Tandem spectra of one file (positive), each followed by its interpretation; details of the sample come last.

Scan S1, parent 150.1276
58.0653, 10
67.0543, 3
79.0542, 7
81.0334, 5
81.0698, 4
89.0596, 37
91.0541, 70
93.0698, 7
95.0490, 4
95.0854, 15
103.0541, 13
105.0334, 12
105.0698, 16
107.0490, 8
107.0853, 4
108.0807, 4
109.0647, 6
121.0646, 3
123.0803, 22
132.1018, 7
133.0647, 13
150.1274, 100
The ion is C10H16N+. RT 0.5 min.
Peak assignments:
150.1274: C10H16N+ precursor
108.0807: C7H10N+ (loss of C3H6)
107.0853: C8H11+ (loss of C2H5N)
105.0698: C8H9+ (loss of C2H7N)
95.0854: C7H11+ (loss of C3H5N)
93.0698: C7H9+ (loss of C3H7N)
91.0541: C7H7+ (loss of C3H9N)
81.0698: C6H9+ (loss of C4H7N)
79.0542: C6H7+ (loss of C4H9N)
67.0543: C5H7+ (loss of C5H9N)
58.0653: C3H8N+ (loss of C7H8)

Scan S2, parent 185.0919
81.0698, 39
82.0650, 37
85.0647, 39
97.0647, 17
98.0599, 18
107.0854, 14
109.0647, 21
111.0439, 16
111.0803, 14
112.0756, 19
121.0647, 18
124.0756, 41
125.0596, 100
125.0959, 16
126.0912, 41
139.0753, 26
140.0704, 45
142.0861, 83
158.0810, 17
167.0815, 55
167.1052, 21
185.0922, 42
C8H13N2O3+; most likely C8H12N2O3 as [M+H]+. No structure assigned. RT 0.5 min.
Peak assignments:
185.0922: C8H13N2O3+ precursor
167.0815: C8H11N2O2+ (loss of H2O)
158.0810: C7H12NO3+ (loss of HCN)
142.0861: C7H12NO2+ (loss of HNCO)
140.0704: C7H10NO2+ (loss of CH3NO)
126.0912: C7H12NO+ (loss of CHNO2)
125.0596: C7H9O2+ (loss of CH4N2O)
124.0756: C7H10NO+ (loss of CH3NO2)
112.0756: C6H10NO+ (loss of C2H3NO2)
111.0803: C7H11O+ (loss of CH2N2O2)
111.0439: C6H7O2+ (loss of C2H6N2O)
109.0647: C7H9O+ (loss of CH4N2O2)
98.0599: C5H8NO+ (loss of C3H5NO2)
97.0647: C6H9O+ (loss of C2H4N2O2)
85.0647: C5H9O+
82.0650: C5H8N+
81.0698: C6H9+
Candidates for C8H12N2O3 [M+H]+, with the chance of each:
0.46 barbital, CCC1(CC)C(=O)NC(=O)NC1=O
0.05 2,7-dioxoheptylideneurea, NC(=O)N=CC(=O)CCCCC=O
0.04 5-butyl-1,3-diazinane-2,4,6-trione, CCCCC1C(=O)NC(=O)NC1=O
0.45 none of these

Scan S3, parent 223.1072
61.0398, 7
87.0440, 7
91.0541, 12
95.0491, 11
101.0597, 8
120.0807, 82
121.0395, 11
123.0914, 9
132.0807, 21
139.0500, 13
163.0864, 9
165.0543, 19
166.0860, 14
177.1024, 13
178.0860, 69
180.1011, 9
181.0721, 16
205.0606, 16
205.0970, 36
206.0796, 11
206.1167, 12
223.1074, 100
C11H15N2O3+; most likely C11H14N2O3 as [M+H]+. No structure assigned. RT 0.6 min.
Peak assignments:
223.1074: C11H15N2O3+ precursor
205.0970: C11H13N2O2+ (loss of H2O)
180.1011: C10H14NO2+ (loss of HNCO)
178.0860: C10H12NO2+ (loss of CH3NO)
177.1024: C10H13N2O+ (loss of CH2O2)
166.0860: C9H12NO2+ (loss of C2H3NO)
165.0543: C9H9O3+ (loss of C2H6N2)
163.0864: C9H11N2O+ (loss of C2H4O2)
139.0500: C6H7N2O2+ (loss of C5H8O)
132.0807: C9H10N+ (loss of C2H5NO3)
123.0914: C7H11N2+
121.0395: C6H5N2O+
120.0807: C8H10N+
101.0597: C5H9O2+
95.0491: C6H7O+
91.0541: C7H7+
87.0440: C4H7O2+
Candidates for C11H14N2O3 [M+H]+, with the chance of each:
0.17 Glycyl-phenylalanine, NCC(=O)NC(Cc1ccccc1)C(=O)O
0.83 none of these

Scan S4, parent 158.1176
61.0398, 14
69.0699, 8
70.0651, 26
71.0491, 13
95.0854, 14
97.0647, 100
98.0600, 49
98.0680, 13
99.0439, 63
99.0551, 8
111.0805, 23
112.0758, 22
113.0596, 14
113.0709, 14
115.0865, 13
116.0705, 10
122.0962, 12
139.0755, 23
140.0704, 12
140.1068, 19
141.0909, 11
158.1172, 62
The ion is C8H16NO2+. RT 0.5 min.
Peak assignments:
158.1172: C8H16NO2+ precursor
141.0909: C8H13O2+ (loss of NH3)
140.1068: C8H14NO+ (loss of H2O)
122.0962: C8H12N+ (loss of 2 H2O)
116.0705: C5H10NO2+ (loss of C3H6)
113.0596: C6H9O2+ (loss of C2H7N)
112.0758: C6H10NO+ (loss of C2H6O)
111.0805: C7H11O+ (loss of CH5NO)
99.0439: C5H7O2+ (loss of C3H9N)
98.0600: C5H8NO+ (loss of C3H8O)
97.0647: C6H9O+ (loss of C2H7NO)
95.0854: C7H11+ (loss of CH5NO2)
71.0491: C4H7O+ (loss of C4H9NO)
70.0651: C4H8N+ (loss of C4H8O2)
69.0699: C5H9+ (loss of C3H7NO2)

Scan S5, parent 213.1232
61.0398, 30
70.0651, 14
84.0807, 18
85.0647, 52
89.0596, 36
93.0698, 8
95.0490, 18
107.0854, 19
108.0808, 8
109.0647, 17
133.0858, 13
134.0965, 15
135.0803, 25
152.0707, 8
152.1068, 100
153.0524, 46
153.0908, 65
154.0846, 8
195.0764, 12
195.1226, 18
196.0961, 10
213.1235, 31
The ion is C10H17N2O3+. RT 0.5 min.
Peak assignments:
213.1235: C10H17N2O3+ precursor
196.0961: C10H14NO3+ (loss of NH3)
153.0908: C9H13O2+ (loss of CH4N2O)
152.1068: C9H14NO+ (loss of CH3NO2)
152.0707: C8H10NO2+ (loss of C2H7NO)
135.0803: C9H11O+ (loss of CH6N2O2)
134.0965: C9H12N+ (loss of CH5NO3)
133.0858: C6H13O3+ (loss of C4H4N2)
109.0647: C7H9O+
108.0808: C7H10N+
107.0854: C8H11+
95.0490: C6H7O+
93.0698: C7H9+
89.0596: C4H9O2+
85.0647: C5H9O+
84.0807: C5H10N+
70.0651: C4H8N+

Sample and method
Source given for the study: built environment
Mass spectrometer: Q Exactive
Study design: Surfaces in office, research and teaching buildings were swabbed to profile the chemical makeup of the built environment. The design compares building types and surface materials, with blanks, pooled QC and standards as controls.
Run details: method: C18 positive ESI Q Exactive Plus; material: metal surface swab; setting: research building; extract: 50% ethanol; surface location: door_handle_lab
Project: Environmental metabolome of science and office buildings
